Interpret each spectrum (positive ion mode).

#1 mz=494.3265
mz 81.0705; h 30; annotation C6H9+ / mz 93.0704; h 15; annotation C7H9+ / mz 95.0860; h 34; annotation C7H11+ / mz 107.0859; h 24; annotation C8H11+ / mz 109.1015; h 28; annotation C8H13+ / mz 121.1014; h 35; annotation C9H13+ / mz 133.1013; h 14; annotation C10H13+ / mz 135.1169; h 45; annotation C10H15+ / mz 136.0394; h 20; annotation C7H6NO2+ / mz 147.1169; h 19; annotation C11H15+ / mz 149.1326; h 38; annotation C11H17+ / mz 154.0499; h 27; annotation C7H8NO3+ / mz 159.1169; h 15; annotation C12H15+ / mz 161.1325; h 14; annotation C12H17+ / mz 163.1481; h 22; annotation C12H19+ / mz 177.1275; h 29; annotation C12H17O+ / mz 189.1639; h 15; annotation C14H21+ / mz 218.0812; h 16 / mz 236.0918; h 31 / mz 323.2733; h 58; annotation C24H35+ / mz 341.2839; h 59; annotation C24H37O+ / mz 494.3266; h 100; annotation C31H44NO4+ (precursor)
Interpretation: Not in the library, but it fragments like a known compound (CC(CCC(=O)O)C1CCC2C3CCC4CC(Nc5cc(C(=O)O)ccc5O)CCC4(C)C3CCC12C) offset by -18.0106 = -H2O. Ion formula C31H44NO4+. Treat the relationship as a lead only. It comes off at 349 s.

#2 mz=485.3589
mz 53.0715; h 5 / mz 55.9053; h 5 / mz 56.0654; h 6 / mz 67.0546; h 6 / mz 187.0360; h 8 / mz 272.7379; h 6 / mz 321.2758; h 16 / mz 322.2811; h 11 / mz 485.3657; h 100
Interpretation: No confident match or formula. It comes off at 352 s.

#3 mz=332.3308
mz 58.0659; h 17; annotation C3H8N+ / mz 91.0548; h 47; annotation C7H7+ / mz 126.0221; h 1 / mz 240.2688; h 24; annotation C16H34N+ loss of C7H8 / mz 332.3312; h 100; annotation C23H42N+ (precursor)
Interpretation: [M]+ of C23H42N: Benzyl-dimethyl-tetradecylammonium, CCCCCCCCCCCCCC[N+](C)(C)Cc1ccccc1, or an isomer much like it. Likely class: Benzene and substituted derivatives. It comes off at 343 s.
Ranked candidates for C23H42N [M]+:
Benzyl-dimethyl-tetradecylammonium, CCCCCCCCCCCCCC[N+](C)(C)Cc1ccccc1 (0.97)
none of these (0.03)

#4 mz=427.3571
mz 55.0551; h 4; annotation C4H7+ / mz 57.0707; h 7; annotation C4H9+ / mz 69.0705; h 17; annotation C5H9+ / mz 83.0862; h 9; annotation C6H11+ / mz 95.0859; h 8; annotation C7H11+ / mz 109.9252; h 6 / mz 147.1156; h 5 / mz 149.0963; h 10; annotation C10H13O+ / mz 165.0911; h 100; annotation C10H13O2+ / mz 191.1071; h 8; annotation C12H15O2+ / mz 196.8708; h 5 / mz 205.1220; h 11; annotation C13H17O2+
Interpretation: Ion formula C29H47O2+; adduct and structure open. Likely class: Prenol lipids. It comes off at 425 s.

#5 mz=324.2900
mz 55.0550; h 3 / mz 57.0707; h 2 / mz 62.0608; h 100; annotation C2H8NO+ / mz 67.0549; h 6; annotation C5H7+ / mz 69.0706; h 5; annotation C5H9+ / mz 71.0862; h 3 / mz 81.0705; h 11; annotation C6H9+ / mz 83.0860; h 5; annotation C6H11+ / mz 93.0706; h 2 / mz 95.0860; h 12; annotation C7H11+ / mz 97.1018; h 3 / mz 107.0860; h 3 / mz 109.1015; h 7; annotation C8H13+ / mz 121.1013; h 3 / mz 123.1172; h 3 / mz 135.1171; h 2 / mz 245.2266; h 2 / mz 265.2520; h 2 / mz 283.1332; h 2 / mz 306.2797; h 5; annotation C20H36NO+ loss of H2O / mz 307.2628; h 5; annotation C20H35O2+ loss of NH3 / mz 324.2909; h 18; annotation C20H38NO2+ (precursor)
Interpretation: Lipid NAE 18:2 (C20H37NO2, [M+H]+); chains and positions are not fixed. It comes off at 348 s.

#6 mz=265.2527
mz 55.0551; h 21; annotation C4H7+ / mz 57.0706; h 17; annotation C4H9+ / mz 67.0549; h 23; annotation C5H7+ / mz 69.0705; h 42; annotation C5H9+ / mz 71.0862; h 15; annotation C5H11+ / mz 81.0704; h 48; annotation C6H9+ / mz 83.0861; h 53; annotation C6H11+ / mz 85.0656; h 10; annotation C5H9O+ / mz 93.0707; h 15; annotation C7H9+ / mz 95.0860; h 56; annotation C7H11+ / mz 97.1017; h 40; annotation C7H13+ / mz 107.0859; h 28; annotation C8H11+ / mz 109.1016; h 32; annotation C8H13+ / mz 111.1173; h 19; annotation C8H15+ / mz 121.1014; h 31; annotation C9H13+ / mz 123.1171; h 14; annotation C9H15+ / mz 135.1172; h 31; annotation C10H15+ / mz 149.1327; h 23; annotation C11H17+ / mz 151.1493; h 9; annotation C11H19+ / mz 163.1475; h 16; annotation C12H19+ / mz 247.2422; h 44; annotation C18H31+ loss of H2O / mz 265.2530; h 100; annotation C18H33O+ (precursor)
Interpretation: Likely formula C18H34O2 ([M+H-H2O]+, ion C18H33O+). Likely class: Fatty Acyls. It comes off at 406 s.

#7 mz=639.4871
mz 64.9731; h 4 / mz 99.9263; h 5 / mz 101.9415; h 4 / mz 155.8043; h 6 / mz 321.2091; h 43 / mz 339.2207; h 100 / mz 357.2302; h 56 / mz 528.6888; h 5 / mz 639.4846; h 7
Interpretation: No confident match or formula. It comes off at 348 s.

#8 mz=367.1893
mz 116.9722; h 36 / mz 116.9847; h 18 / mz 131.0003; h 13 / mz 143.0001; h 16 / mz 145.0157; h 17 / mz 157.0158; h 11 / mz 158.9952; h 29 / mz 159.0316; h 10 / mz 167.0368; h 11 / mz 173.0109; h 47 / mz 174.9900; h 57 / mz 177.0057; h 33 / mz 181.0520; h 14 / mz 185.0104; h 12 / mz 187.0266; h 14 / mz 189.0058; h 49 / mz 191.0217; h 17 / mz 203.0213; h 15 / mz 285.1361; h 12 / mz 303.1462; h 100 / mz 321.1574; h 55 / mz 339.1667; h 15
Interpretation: No annotation. It comes off at 371 s.

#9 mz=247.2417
mz 57.0707; h 5; annotation C4H9+ / mz 67.0549; h 14; annotation C5H7+ / mz 69.0706; h 11; annotation C5H9+ / mz 79.0548; h 10; annotation C6H7+ / mz 81.0705; h 27; annotation C6H9+ / mz 83.0861; h 10; annotation C6H11+ / mz 93.0704; h 25; annotation C7H9+ / mz 95.0860; h 33; annotation C7H11+ / mz 97.1017; h 6; annotation C7H13+ / mz 107.0859; h 28; annotation C8H11+ / mz 109.1015; h 20; annotation C8H13+ / mz 121.1014; h 43; annotation C9H13+ / mz 123.1170; h 9; annotation C9H15+ / mz 124.0872; h 8 / mz 135.1169; h 41; annotation C10H15+ / mz 137.1325; h 5; annotation C10H17+ / mz 149.1326; h 33; annotation C11H17+ loss of C7H14 / mz 163.1481; h 22; annotation C12H19+ loss of C6H12 / mz 165.1639; h 5; annotation C12H21+ loss of C6H10 / mz 177.1639; h 16; annotation C13H21+ loss of C5H10 / mz 191.1796; h 11; annotation C14H23+ loss of C4H8 / mz 247.2421; h 100; annotation C18H31+ (precursor)
Interpretation: Ion formula C18H31+; adduct and structure open. It comes off at 348 s.

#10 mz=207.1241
mz 66.0344; h 3 / mz 83.0610; h 23; annotation C4H7N2+ / mz 84.0450; h 8; annotation C4H6NO+ / mz 115.9644; h 82 / mz 116.9722; h 4 / mz 124.0872; h 24; annotation C6H10N3+ loss of C4H5NO / mz 125.0709; h 4; annotation C6H9N2O+ loss of C4H6N2 / mz 133.9748; h 25 / mz 148.0870; h 43; annotation C8H10N3+ loss of C2H5NO / mz 156.9906; h 3 / mz 165.1136; h 100; annotation C8H13N4+ loss of C2H2O / mz 165.9910; h 5 / mz 166.0976; h 38; annotation C8H12N3O+ loss of C2H3N / mz 184.0018; h 10 / mz 190.0976; h 2 / mz 207.1243; h 41; annotation C10H15N4O+ (precursor)
Interpretation: Ion formula C10H15N4O+; adduct and structure open. It comes off at 441 s.

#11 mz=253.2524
mz 55.0551; h 11; annotation C4H7+ / mz 57.0707; h 88; annotation C4H9+ / mz 67.0550; h 31; annotation C5H7+ / mz 69.0706; h 15; annotation C5H9+ / mz 71.0499; h 2 / mz 71.0863; h 100; annotation C5H11+ / mz 73.0655; h 8; annotation C4H9O+ / mz 81.0705; h 70; annotation C6H9+ / mz 83.0862; h 14; annotation C6H11+ / mz 85.0655; h 3 / mz 95.0861; h 31; annotation C7H11+ / mz 97.1017; h 19; annotation C7H13+ / mz 99.0809; h 3 / mz 109.1016; h 32; annotation C8H13+ / mz 111.1173; h 9; annotation C8H15+ / mz 123.1171; h 40; annotation C9H15+ / mz 137.1326; h 6; annotation C10H17+ / mz 141.1275; h 78; annotation C9H17O+ / mz 151.1483; h 3 / mz 169.1588; h 6; annotation C11H21O+ loss of C6H12 / mz 235.2419; h 12; annotation C17H31+ loss of H2O / mz 253.2527; h 37; annotation C17H33O+ (precursor)
Interpretation: Ion formula C17H33O+; adduct and structure open. Likely class: Fatty Acyls. It comes off at 357 s.

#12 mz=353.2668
mz 67.0549; h 11; annotation C5H7+ / mz 81.0704; h 13; annotation C6H9+ / mz 95.0859; h 14; annotation C7H11+ / mz 107.0861; h 7; annotation C8H11+ / mz 109.1016; h 8; annotation C8H13+ / mz 121.1014; h 10; annotation C9H13+ / mz 123.1171; h 6; annotation C9H15+ / mz 131.0856; h 8; annotation C10H11+ / mz 133.1010; h 7; annotation C10H13+ / mz 135.1166; h 4; annotation C10H15+ / mz 144.0420; h 3 / mz 147.1169; h 4; annotation C11H15+ / mz 149.1326; h 3; annotation C11H17+ / mz 159.1165; h 7; annotation C12H15+ / mz 163.1480; h 4; annotation C12H19+ / mz 173.1326; h 7; annotation C13H17+ / mz 243.2110; h 6; annotation C18H27+ / mz 261.2214; h 18; annotation C18H29O+ loss of C3H8O3 / mz 285.1572; h 4 / mz 335.2563; h 4 / mz 353.2666; h 100; annotation C21H37O4+ (precursor)
Interpretation: Level 3: C21H36O4 | [M+H]+ | MG 18:3 or isomer. Class: monoacylglycerol. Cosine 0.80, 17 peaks. It comes off at 344 s.

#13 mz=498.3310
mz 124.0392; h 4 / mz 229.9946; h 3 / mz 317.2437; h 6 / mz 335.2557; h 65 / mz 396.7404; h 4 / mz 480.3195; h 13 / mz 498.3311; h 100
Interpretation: No annotation. It comes off at 347 s.

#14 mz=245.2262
mz 57.0707; h 8; annotation C4H9+ / mz 67.0550; h 13; annotation C5H7+ / mz 69.0706; h 5; annotation C5H9+ / mz 79.0547; h 8; annotation C6H7+ / mz 81.0705; h 14; annotation C6H9+ / mz 91.0548; h 24; annotation C7H7+ / mz 93.0704; h 11; annotation C7H9+ / mz 95.0861; h 16; annotation C7H11+ / mz 105.0703; h 17; annotation C8H9+ / mz 107.0858; h 11; annotation C8H11+ / mz 109.1016; h 9; annotation C8H13+ / mz 119.0858; h 29; annotation C9H11+ / mz 121.1015; h 19; annotation C9H13+ / mz 133.1013; h 45; annotation C10H13+ / mz 135.1171; h 8; annotation C10H15+ / mz 147.1169; h 30; annotation C11H15+ loss of C7H14 / mz 149.1325; h 9; annotation C11H17+ loss of C7H12 / mz 161.1324; h 25; annotation C12H17+ loss of C6H12 / mz 163.1479; h 12; annotation C12H19+ loss of C6H10 / mz 175.1480; h 15; annotation C13H19+ loss of C5H10 / mz 189.1638; h 11; annotation C14H21+ loss of C4H8 / mz 245.2265; h 100; annotation C18H29+ (precursor)
Interpretation: Ion formula C18H29+; adduct and structure open. It comes off at 356 s.

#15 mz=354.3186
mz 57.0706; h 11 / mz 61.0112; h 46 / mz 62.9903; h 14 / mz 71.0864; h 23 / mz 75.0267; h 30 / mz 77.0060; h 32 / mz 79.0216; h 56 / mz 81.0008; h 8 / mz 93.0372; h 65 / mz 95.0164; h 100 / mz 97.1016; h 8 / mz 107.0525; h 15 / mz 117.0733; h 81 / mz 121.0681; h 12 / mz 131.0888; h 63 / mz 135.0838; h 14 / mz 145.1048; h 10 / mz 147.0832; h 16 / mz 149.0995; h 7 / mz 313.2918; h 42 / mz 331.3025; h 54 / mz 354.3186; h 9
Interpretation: Unassigned. It comes off at 428 s.

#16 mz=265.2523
mz 55.0550; h 21; annotation C4H7+ / mz 57.0707; h 18; annotation C4H9+ / mz 67.0550; h 21; annotation C5H7+ / mz 69.0706; h 49; annotation C5H9+ / mz 71.0862; h 11; annotation C5H11+ / mz 81.0705; h 40; annotation C6H9+ / mz 83.0861; h 46; annotation C6H11+ / mz 93.0704; h 16; annotation C7H9+ / mz 95.0860; h 48; annotation C7H11+ / mz 97.1016; h 40; annotation C7H13+ / mz 107.0859; h 16; annotation C8H11+ / mz 109.1015; h 32; annotation C8H13+ / mz 111.1171; h 19; annotation C8H15+ / mz 121.1014; h 30; annotation C9H13+ / mz 123.1170; h 15; annotation C9H15+ / mz 135.1169; h 32; annotation C10H15+ / mz 137.1325; h 8; annotation C10H17+ / mz 149.1326; h 25; annotation C11H17+ / mz 163.1481; h 15; annotation C12H19+ / mz 177.1638; h 10; annotation C13H21+ loss of C5H12O / mz 247.2420; h 49; annotation C18H31+ loss of H2O / mz 265.2526; h 100; annotation C18H33O+ (precursor)
Interpretation: [M+H-H2O]+ of FA 18:1, C18H34O2; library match, given at the level the spectrum supports. The chain is known only by its carbons and double bonds. Class: fatty acid. It comes off at 347 s.

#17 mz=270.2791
mz 57.0706; h 11; annotation C4H9+ / mz 60.0452; h 6; annotation C2H6NO+ / mz 71.0862; h 9; annotation C5H11+ / mz 120.8987; h 2 / mz 137.9904; h 2 / mz 158.1539; h 11; annotation C9H20NO+ / mz 244.2853; h 3 / mz 270.2793; h 100; annotation C17H36NO+ (precursor)
Interpretation: Likely formula C17H35NO ([M+H]+, ion C17H36NO+). It comes off at 388 s.
Ranked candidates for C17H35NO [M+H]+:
N,N-bis(2-ethylhexyl)formamide, CCCCC(CC)CN(C=O)CC(CC)CCCC (0.28)
N,N-dioctylformamide, CCCCCCCCN(C=O)CCCCCCCC (0.06)
N-octylnonanamide, CCCCCCCCNC(=O)CCCCCCCC (0.04)
none of these (0.62)

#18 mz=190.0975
mz 66.0343; h 5; annotation C4H4N+ / mz 84.0446; h 7; annotation C4H6NO+ / mz 107.0608; h 20; annotation C6H7N2+ loss of C4H5NO / mz 108.0556; h 5; annotation C5H6N3+ loss of C5H6O / mz 125.0709; h 16; annotation C6H9N2O+ loss of C4H3N / mz 148.0863; h 11; annotation C8H10N3+ loss of C2H2O / mz 149.0226; h 8 / mz 149.0702; h 6; annotation C8H9N2O+ loss of C2H3N / mz 149.0817; h 8 / mz 172.0871; h 4; annotation C10H10N3+ loss of H2O / mz 173.0817; h 7 / mz 190.0965; h 100; annotation C10H12N3O+ (precursor)
Interpretation: Ion formula C10H12N3O+; adduct and structure open. It comes off at 424 s.

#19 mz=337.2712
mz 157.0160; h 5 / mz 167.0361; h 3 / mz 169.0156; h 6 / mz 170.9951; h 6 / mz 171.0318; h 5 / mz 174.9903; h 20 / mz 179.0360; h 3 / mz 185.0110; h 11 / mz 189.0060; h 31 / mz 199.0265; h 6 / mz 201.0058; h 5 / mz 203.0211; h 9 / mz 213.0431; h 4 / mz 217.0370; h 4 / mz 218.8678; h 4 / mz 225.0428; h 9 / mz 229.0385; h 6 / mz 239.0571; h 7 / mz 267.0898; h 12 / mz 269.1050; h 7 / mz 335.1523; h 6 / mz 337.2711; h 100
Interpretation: Unknown. It comes off at 392 s.

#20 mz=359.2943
mz 67.0549; h 14; annotation C5H7+ / mz 81.0705; h 54; annotation C6H9+ / mz 83.0861; h 12; annotation C6H11+ / mz 93.0704; h 24; annotation C7H9+ / mz 95.0860; h 71; annotation C7H11+ / mz 107.0859; h 37; annotation C8H11+ / mz 109.1016; h 42; annotation C8H13+ / mz 121.1014; h 54; annotation C9H13+ / mz 123.1171; h 13; annotation C9H15+ / mz 133.1013; h 15; annotation C10H13+ / mz 135.1169; h 81; annotation C10H15+ / mz 147.1169; h 15; annotation C11H15+ / mz 149.1325; h 62; annotation C11H17+ / mz 163.1481; h 31; annotation C12H19+ / mz 177.1276; h 15; annotation C12H17O+ / mz 177.1637; h 15; annotation C13H21+ / mz 181.1224; h 14; annotation C11H17O2+ / mz 189.1640; h 15; annotation C14H21+ / mz 195.1381; h 29; annotation C12H19O2+ / mz 249.1849; h 12; annotation C16H25O2+ / mz 263.2007; h 10; annotation C17H27O2+ loss of C7H12 / mz 359.2944; h 100; annotation C24H39O2+ (precursor)
Interpretation: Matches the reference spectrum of Lithocholic acid. Formula C24H40O3, ion [M+H-H2O]+, structure CC(CCC(=O)O)C1CCC2C3CCC4CC(O)CCC4(C)C3CCC12C. Belongs to Lipids and lipid-like molecules > Steroids and steroid derivatives. It comes off at 347 s.

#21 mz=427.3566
mz 57.0706; h 3 / mz 69.0706; h 10; annotation C5H9+ / mz 73.0718; h 2 / mz 81.0706; h 6; annotation C6H9+ / mz 83.0860; h 6; annotation C6H11+ / mz 95.0859; h 6; annotation C7H11+ / mz 97.1018; h 4 / mz 109.1018; h 8; annotation C8H13+ / mz 137.1322; h 4; annotation C10H17+ / mz 149.0952; h 3 / mz 149.1321; h 5; annotation C11H17+ / mz 151.0753; h 27; annotation C9H11O2+ / mz 165.0910; h 100; annotation C10H13O2+ / mz 173.0210; h 28 / mz 177.0900; h 4 / mz 191.1066; h 7; annotation C12H15O2+ / mz 205.1224; h 28; annotation C13H17O2+ / mz 217.1225; h 4 / mz 309.3532; h 7 / mz 427.3558; h 10; annotation C29H47O2+ (precursor)
Interpretation: Ion formula C29H47O2+; adduct and structure open. Likely class: Prenol lipids. It comes off at 352 s.
Ranked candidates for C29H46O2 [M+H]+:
CC(C)=CCCC(C)=CCCC(C)CCCC1(C)CCc2c(C)c(O)c(C)c(C)c2O1 (0.46)
CC(C)=CCCC(C)=CCCC(C)=CCCC(C)CCc1c(C)c(O)c(C)c(C)c1O (0.06)
none of these (0.48)

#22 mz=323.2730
mz 81.0705; h 9; annotation C6H9+ / mz 95.0860; h 9; annotation C7H11+ / mz 107.0861; h 5; annotation C8H11+ / mz 109.1015; h 8; annotation C8H13+ / mz 121.1016; h 5; annotation C9H13+ / mz 133.1013; h 6; annotation C10H13+ / mz 135.1168; h 7; annotation C10H15+ / mz 145.1011; h 6; annotation C11H13+ / mz 147.1172; h 6; annotation C11H15+ / mz 159.1169; h 10; annotation C12H15+ / mz 161.1327; h 8; annotation C12H17+ / mz 173.1329; h 5; annotation C13H17+ / mz 187.1480; h 10; annotation C14H19+ / mz 199.1482; h 6; annotation C15H19+ / mz 201.1637; h 5; annotation C15H21+ / mz 213.1638; h 15; annotation C16H21+ / mz 215.1791; h 6; annotation C16H23+ / mz 227.1795; h 10; annotation C17H23+ loss of C7H12 / mz 229.1954; h 5; annotation C17H25+ loss of C7H10 / mz 241.1952; h 6; annotation C18H25+ loss of C6H10 / mz 267.2106; h 5; annotation C20H27+ loss of C4H8 / mz 323.2741; h 100; annotation C24H35+ (precursor)
Interpretation: Ion formula C24H35+; adduct and structure open. It comes off at 345 s.

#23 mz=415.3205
mz 60.9204; h 4 / mz 68.0907; h 4 / mz 69.0706; h 25; annotation C5H9+ / mz 81.0704; h 9; annotation C6H9+ / mz 93.0703; h 5; annotation C7H9+ / mz 95.0859; h 9; annotation C7H11+ / mz 97.0649; h 5; annotation C6H9O+ / mz 115.0758; h 8; annotation C6H11O2+ / mz 125.0960; h 6; annotation C8H13O+ / mz 135.1175; h 6; annotation C10H15+ / mz 145.1018; h 5; annotation C11H13+ / mz 147.1165; h 7; annotation C11H15+ / mz 148.0442; h 5 / mz 157.1016; h 4; annotation C12H13+ / mz 159.1172; h 6; annotation C12H15+ / mz 161.1324; h 31; annotation C12H17+ / mz 187.1490; h 5; annotation C14H19+ / mz 253.1950; h 20; annotation C19H25+ / mz 271.2056; h 100; annotation C19H27O+ / mz 301.2528; h 8; annotation C21H33O+ / mz 397.3125; h 6 / mz 415.3211; h 37; annotation C27H43O3+ (precursor)
Interpretation: Likely formula C27H42O3 ([M+H]+, ion C27H43O3+). Likely class: Prenol lipids. It comes off at 352 s.
Ranked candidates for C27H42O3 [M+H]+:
Smilagenone, CC1CCC2(OC1)OC1CC3C4CCC5CC(=O)CCC5(C)C4CCC3(C)C1C2C (0.12)
CC1CCC2(OC1)OC1CC3C4CC=C5CC(O)CCC5(C)C4CCC3C1(C)C2C (0.03)
CC1CCC2(OC1)OC1C(=O)C3C4CCC5CCCCC5(C)C4CCC3(C)C1C2C (0.03)
none of these (0.82)

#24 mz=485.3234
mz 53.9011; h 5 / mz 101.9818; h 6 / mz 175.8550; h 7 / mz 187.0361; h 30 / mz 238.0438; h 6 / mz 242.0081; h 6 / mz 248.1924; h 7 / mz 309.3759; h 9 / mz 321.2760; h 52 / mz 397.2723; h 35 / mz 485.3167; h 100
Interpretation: No annotation. It comes off at 363 s.

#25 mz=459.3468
mz 56.0610; h 5 / mz 60.9024; h 5 / mz 69.0706; h 13; annotation C5H9+ / mz 81.0699; h 7; annotation C6H9+ / mz 81.9004; h 6 / mz 83.0862; h 6; annotation C6H11+ / mz 95.0859; h 12; annotation C7H11+ / mz 97.1019; h 6; annotation C7H13+ / mz 117.9595; h 8 / mz 149.0961; h 12; annotation C10H13O+ / mz 165.0912; h 100; annotation C10H13O2+ / mz 168.9159; h 8 / mz 177.0918; h 6; annotation C11H13O2+ / mz 203.1070; h 9; annotation C13H15O2+ / mz 205.1221; h 17; annotation C13H17O2+ / mz 344.7322; h 6 / mz 413.3417; h 12; annotation C28H45O2+ loss of CH2O2 / mz 431.1318; h 6 / mz 441.3335; h 7
Interpretation: Ion formula C29H47O4+; adduct and structure open. Likely class: Prenol lipids. It comes off at 410 s.

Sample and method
Source: Homo sapiens
Mass spectrometer: Q Exactive
Sample metadata: time: visit T1; clinical group: rheumatoid arthritis; treatment: anti-inflammatory diet; extract: methanol-water (1:1); method: C18 reverse phase, ESI positive, Q Exactive; material: feces
Study: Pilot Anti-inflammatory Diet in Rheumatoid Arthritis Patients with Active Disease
Tags: rheumatoid arthritis, diet
